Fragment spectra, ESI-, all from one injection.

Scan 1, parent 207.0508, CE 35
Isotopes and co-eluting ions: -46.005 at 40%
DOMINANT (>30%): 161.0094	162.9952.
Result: The ion is C7H11O7-. Confidence 0.94. Elutes at 5.2 min.
Peak formulas, by exact mass: 161.0094 C5H5O6- (loss of C2H6O)

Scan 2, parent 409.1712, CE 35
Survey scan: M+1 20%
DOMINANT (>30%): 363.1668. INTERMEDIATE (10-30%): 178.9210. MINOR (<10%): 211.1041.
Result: The ion is C17H29O11-. Confidence 0.94. Elutes at 27.1 min.
Peak formulas, by exact mass: 363.1668 C16H27O9- (loss of CH2O2)

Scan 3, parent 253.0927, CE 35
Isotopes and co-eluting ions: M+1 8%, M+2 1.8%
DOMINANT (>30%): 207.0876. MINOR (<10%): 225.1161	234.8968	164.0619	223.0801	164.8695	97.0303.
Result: The ion is C9H17O8-. Confidence 0.95. Elutes at 30.3 min.
Peak formulas, by exact mass: 207.0876 C8H15O6- (loss of CH2O2)

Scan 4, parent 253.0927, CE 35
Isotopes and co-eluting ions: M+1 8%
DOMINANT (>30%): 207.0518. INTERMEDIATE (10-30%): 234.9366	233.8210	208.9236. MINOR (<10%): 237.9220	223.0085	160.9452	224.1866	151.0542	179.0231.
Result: The ion is C9H17O8-. Confidence 0.90. Elutes at 32.0 min.
Peak formulas, by exact mass: 207.0518 C7H11O7- (loss of C2H6O)

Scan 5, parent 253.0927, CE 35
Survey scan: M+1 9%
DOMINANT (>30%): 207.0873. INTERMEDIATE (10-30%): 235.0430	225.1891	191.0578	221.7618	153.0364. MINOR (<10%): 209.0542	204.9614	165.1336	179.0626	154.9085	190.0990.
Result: The ion is C9H17O8-. Confidence 0.93. Elutes at 32.0 min.
Peak formulas, by exact mass: 207.0873 C8H15O6- (loss of CH2O2)

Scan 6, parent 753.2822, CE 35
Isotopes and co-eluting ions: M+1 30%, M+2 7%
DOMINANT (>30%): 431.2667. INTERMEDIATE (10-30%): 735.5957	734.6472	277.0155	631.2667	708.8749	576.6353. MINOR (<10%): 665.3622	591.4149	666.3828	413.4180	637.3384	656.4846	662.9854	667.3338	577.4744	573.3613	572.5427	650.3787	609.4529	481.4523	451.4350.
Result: No annotation. Elutes at 40.3 min.

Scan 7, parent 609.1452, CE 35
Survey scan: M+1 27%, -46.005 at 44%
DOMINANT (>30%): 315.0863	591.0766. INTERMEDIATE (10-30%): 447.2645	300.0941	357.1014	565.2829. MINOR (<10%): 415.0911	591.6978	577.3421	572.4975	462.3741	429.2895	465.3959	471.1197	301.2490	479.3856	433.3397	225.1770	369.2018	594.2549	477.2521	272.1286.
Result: The ion is C27H29O16-. Confidence 0.94. Elutes at 46.5 min.
Peak formulas, by exact mass: 315.0863 C17H15O6-

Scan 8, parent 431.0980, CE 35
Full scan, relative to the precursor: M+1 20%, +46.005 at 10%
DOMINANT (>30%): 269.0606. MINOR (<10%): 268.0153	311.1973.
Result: The ion is C21H19O10-. Confidence 0.94. Elutes at 47.2 min.

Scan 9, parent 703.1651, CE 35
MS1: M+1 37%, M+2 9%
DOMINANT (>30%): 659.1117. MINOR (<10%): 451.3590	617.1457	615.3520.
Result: Ion C28H32FN2O18-; neutral C28H33FN2O18, RDBE 13; structure open. Elutes at 64.8 min.
Peak formulas, by exact mass: 659.1117 C26H26FNO18-•

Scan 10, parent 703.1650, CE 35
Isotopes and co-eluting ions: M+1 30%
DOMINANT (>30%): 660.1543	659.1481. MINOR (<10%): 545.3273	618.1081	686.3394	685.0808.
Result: Formula only (level 4): C29H34F2N2O14S, [M-H]-. Elutes at 66.4 min.
Peak formulas, by exact mass: 660.1543 C28H32F2NO13S- (loss of HNCO); 659.1481 C28H31F2NO13S-•

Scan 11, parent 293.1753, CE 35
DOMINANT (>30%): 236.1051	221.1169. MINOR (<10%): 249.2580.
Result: The ion is C17H25O4-. Confidence 0.94. Elutes at 73.3 min.
Peak formulas, by exact mass: 236.1051 C13H16O4-•

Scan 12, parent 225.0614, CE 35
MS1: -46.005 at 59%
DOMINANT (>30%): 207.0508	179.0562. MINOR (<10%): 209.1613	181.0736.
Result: The ion is C7H13O8-. Confidence 1.00. Elutes at 83.7 min.
Peak formulas, by exact mass: 207.0508 C7H11O7- (loss of H2O); 179.0562 C6H11O6- (loss of CH2O2)

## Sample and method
Listed for the study as a whole: Petroselinum crispum, blank sample
Instrument: LTQ-FT (Thermo Fisher Scientific)
Sample: organism: Petroselinum crispum; tissue: shoot; treatment: cultivation shelf grown; cultivar: Paramount
Project: LC-MS analysis of parsley
Repository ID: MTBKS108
